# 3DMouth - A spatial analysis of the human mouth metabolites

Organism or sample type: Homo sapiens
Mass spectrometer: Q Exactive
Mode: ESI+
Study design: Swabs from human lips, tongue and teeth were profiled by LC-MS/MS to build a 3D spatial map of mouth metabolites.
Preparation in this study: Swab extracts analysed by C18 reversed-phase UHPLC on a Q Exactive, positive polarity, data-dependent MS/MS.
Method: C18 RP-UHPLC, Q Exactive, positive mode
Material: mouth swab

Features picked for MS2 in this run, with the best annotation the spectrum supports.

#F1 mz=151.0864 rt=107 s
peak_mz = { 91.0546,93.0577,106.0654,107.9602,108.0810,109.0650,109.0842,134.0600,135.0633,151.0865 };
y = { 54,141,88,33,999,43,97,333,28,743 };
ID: The ion is C8H11N2O+. Likely class: Benzene and substituted derivatives. Estimated probability 1.00.
Assigned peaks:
  151.0865 C8H11N2O+ (precursor)
  134.0600 C8H8NO+ loss of NH3
  109.0650 C7H9O+ loss of CH2N2
  108.0810 C7H10N+ loss of HNCO
  106.0654 C7H8N+ loss of CH3NO
  91.0546 C7H7+ loss of CH4N2O

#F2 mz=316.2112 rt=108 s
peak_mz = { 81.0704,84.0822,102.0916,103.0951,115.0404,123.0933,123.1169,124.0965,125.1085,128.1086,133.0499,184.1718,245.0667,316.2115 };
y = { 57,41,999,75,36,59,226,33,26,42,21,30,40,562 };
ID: C16H30NO5+; most likely C16H29NO5 as [M+H]+. No structure assigned. Likely class: Fatty Acyls. Estimated probability 0.92.
Structure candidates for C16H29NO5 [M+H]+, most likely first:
  COC(=O)CCC(=O)OCCN1C(C)(C)CC(O)CC1(C)C 11%
  CC1(C)CC(OC(=O)CCCC(=O)O)CC(C)(C)N1CCO (in silico) 3%
  COC(=O)CCC(=O)OC1CC(C)(C)N(CCO)C(C)(C)C1 (in silico) 3%
  none of these 83%
Assigned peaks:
  316.2115 C16H30NO5+ (precursor)
  128.1086 C7H14NO+
  123.1169 C9H15+
  102.0916 C5H12NO+
  84.0822 C5H10N+
  81.0704 C6H9+

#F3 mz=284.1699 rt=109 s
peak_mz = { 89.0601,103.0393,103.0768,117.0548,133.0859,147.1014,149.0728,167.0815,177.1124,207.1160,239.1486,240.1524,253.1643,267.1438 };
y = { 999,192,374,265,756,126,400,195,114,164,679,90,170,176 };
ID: C11H26NO7+; most likely C11H22O7 as [M+NH4]+. No structure assigned. Estimated probability 0.98.
Structure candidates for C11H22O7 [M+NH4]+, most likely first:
  O=COCCOCCOCCOCCOCCO (in silico) 18%
  none of these 82%
Assigned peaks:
  267.1438 C11H23O7+ loss of NH3
  239.1486 C10H23O6+ loss of CH3NO
  177.1124 C8H17O4+
  147.1014 C7H15O3+
  117.0548 C5H9O3+
  103.0768 C5H11O2+
  103.0393 C4H7O3+
  89.0601 C4H9O2+

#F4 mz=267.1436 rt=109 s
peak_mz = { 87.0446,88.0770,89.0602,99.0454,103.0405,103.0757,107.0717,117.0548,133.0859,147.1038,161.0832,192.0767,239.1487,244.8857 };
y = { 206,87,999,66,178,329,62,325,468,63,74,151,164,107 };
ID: C11H23O7+; most likely C11H22O7 as [M+H]+. No structure assigned. Estimated probability 0.99.
Structure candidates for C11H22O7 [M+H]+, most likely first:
  O=COCCOCCOCCOCCOCCO (in silico) 11%
  none of these 89%
Assigned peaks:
  239.1487 C10H23O6+ loss of CO
  161.0832 C7H13O4+
  147.1038 C7H15O3+
  117.0548 C5H9O3+
  107.0717 C4H11O3+
  103.0757 C5H11O2+
  103.0405 C4H7O3+
  99.0454 C5H7O2+
  89.0602 C4H9O2+
  87.0446 C4H7O2+

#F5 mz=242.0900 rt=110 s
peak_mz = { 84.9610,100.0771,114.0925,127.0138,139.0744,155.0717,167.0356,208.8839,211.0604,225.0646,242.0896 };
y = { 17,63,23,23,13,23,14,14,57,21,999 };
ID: The ion is C11H13N3NaO2+. Another ion of the same compound would help confirm this. Estimated probability 0.97.
Assigned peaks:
  242.0896 C11H13N3NaO2+ (precursor)
  225.0646 C11H10N2NaO2+ loss of NH3
  100.0771 C5H10NO+

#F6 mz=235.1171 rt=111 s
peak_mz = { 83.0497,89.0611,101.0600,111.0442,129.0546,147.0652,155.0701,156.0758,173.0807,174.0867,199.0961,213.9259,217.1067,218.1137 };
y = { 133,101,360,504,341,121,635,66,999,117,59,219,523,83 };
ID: C10H19O6+; most likely C10H18O6 as [M+H]+. No structure assigned. Likely class: Hydroxy acids and derivatives. Estimated probability 0.97.
Structure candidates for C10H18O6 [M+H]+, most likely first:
  6-[2-(2-hydroxyethoxy)ethoxy]-6-oxohexanoic acid, O=C(O)CCCCC(=O)OCCOCCO 51%
  bis(2-hydroxyethyl) hexanedioate, O=C(CCCCC(=O)OCCO)OCCO 18%
  none of these 31%
Assigned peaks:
  217.1067 C10H17O5+ loss of H2O
  199.0961 C10H15O4+ loss of 2 H2O
  173.0807 C8H13O4+ loss of C2H6O2
  147.0652 C6H11O4+ loss of C4H8O2
  129.0546 C6H9O3+
  111.0442 C6H7O2+
  101.0600 C5H9O2+
  89.0611 C4H9O2+
  83.0497 C5H7O+

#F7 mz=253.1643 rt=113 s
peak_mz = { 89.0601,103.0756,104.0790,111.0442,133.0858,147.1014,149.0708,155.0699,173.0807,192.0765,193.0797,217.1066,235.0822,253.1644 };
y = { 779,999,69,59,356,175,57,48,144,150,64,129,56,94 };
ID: C11H25O6+; most likely C11H24O6 as [M+H]+. No structure assigned. Likely class: Organooxygen compounds. Estimated probability 0.97.
Structure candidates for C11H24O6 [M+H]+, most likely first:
  2,5,8,11,14-Pentaoxahexadecan-16-ol, COCCOCCOCCOCCOCCO 19%
  none of these 81%
Assigned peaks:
  253.1644 C11H25O6+ (precursor)
  173.0807 C8H13O4+ loss of C3H12O2
  147.1014 C7H15O3+
  111.0442 C6H7O2+
  103.0756 C5H11O2+
  89.0601 C4H9O2+

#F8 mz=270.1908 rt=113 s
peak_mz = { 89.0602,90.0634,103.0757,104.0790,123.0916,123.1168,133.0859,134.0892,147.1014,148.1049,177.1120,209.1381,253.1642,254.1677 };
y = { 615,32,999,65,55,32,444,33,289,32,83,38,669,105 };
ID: C11H24O6, seen as [M+NH4]+; assigned to 2,5,8,11,14-Pentaoxahexadecan-16-ol, COCCOCCOCCOCCOCCO. Likely class: Organooxygen compounds. Estimated probability 0.95.
Structure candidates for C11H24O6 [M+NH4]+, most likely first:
  2,5,8,11,14-Pentaoxahexadecan-16-ol, COCCOCCOCCOCCOCCO 95%
  none of these 5%
Assigned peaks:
  253.1642 C11H25O6+ loss of NH3
  177.1120 C8H17O4+ loss of C3H11NO2
  147.1014 C7H15O3+ (piece *CCOCCOCCOC)
  103.0757 C5H11O2+ (piece *CCOCCOC)
  89.0602 C4H9O2+

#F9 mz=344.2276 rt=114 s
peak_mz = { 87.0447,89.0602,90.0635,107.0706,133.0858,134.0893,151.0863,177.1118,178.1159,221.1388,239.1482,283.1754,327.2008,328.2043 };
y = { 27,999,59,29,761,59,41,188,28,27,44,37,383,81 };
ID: C14H30O8, seen as [M+NH4]+; assigned to heptaethylene glycol, OCCOCCOCCOCCOCCOCCOCCO. Likely class: Organooxygen compounds. Estimated probability 0.96.
Structure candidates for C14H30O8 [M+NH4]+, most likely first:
  heptaethylene glycol, OCCOCCOCCOCCOCCOCCOCCO 96%
  none of these 4%
Assigned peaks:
  327.2008 C14H31O8+ loss of NH3
  239.1482 C10H23O6+ (piece *OCCOCCOCCOCCOCCO)
  177.1118 C8H17O4+ (piece *CCOCCOCCOCCO)
  89.0602 C4H9O2+ (piece *CCOCCO)

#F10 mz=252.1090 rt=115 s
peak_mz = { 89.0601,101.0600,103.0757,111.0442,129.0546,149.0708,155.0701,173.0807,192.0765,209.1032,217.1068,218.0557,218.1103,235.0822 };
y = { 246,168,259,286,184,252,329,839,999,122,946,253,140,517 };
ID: C10H14N5O3+; most likely C10H13N5O3 as [M+H]+. No structure assigned. Likely class: Benzene and substituted derivatives. Estimated probability 0.97.
Assigned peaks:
  235.0822 C10H11N4O3+ loss of NH3
  209.1032 C9H13N4O2+ loss of HNCO
  192.0765 C9H10N3O2+ loss of CH4N2O
  149.0708 C8H9N2O+
  129.0546 C6H9O3+
  111.0442 C6H7O2+
  103.0757 C5H11O2+
  101.0600 C5H9O2+
  89.0601 C4H9O2+

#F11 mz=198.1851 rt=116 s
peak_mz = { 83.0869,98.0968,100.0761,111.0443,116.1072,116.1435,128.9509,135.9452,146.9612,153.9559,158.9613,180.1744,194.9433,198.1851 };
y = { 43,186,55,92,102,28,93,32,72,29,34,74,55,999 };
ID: C12H24NO+; most likely C12H23NO as [M+H]+. No structure assigned. Estimated probability 0.91.
Structure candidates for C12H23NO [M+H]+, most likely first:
  2-(cyclohexylamino)cyclohexan-1-ol, OC1CCCCC1NC1CCCCC1 24%
  none of these 76%
Assigned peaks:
  198.1851 C12H24NO+ (precursor)
  180.1744 C12H22N+ loss of H2O
  116.1435 C7H18N+ loss of C5H6O
  116.1072 C6H14NO+ loss of C6H10
  100.0761 C5H10NO+ loss of C7H14
  98.0968 C6H12N+
  83.0869 C6H11+

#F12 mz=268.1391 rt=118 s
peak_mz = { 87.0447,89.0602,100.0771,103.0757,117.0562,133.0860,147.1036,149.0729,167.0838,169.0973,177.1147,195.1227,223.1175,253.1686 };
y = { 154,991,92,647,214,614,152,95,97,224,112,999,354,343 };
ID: C10H22NO7+; most likely C10H18O7 as [M+NH4]+. No structure assigned. Likely class: Carboxylic acids and derivatives. Estimated probability 0.99.
Assigned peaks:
  223.1175 C9H19O6+ loss of CH3NO
  195.1227 C8H19O5+ loss of C2H3NO2
  177.1147 C8H17O4+ loss of C2H5NO3
  147.1036 C7H15O3+
  117.0562 C5H9O3+
  103.0757 C5H11O2+
  89.0602 C4H9O2+
  87.0447 C4H7O2+
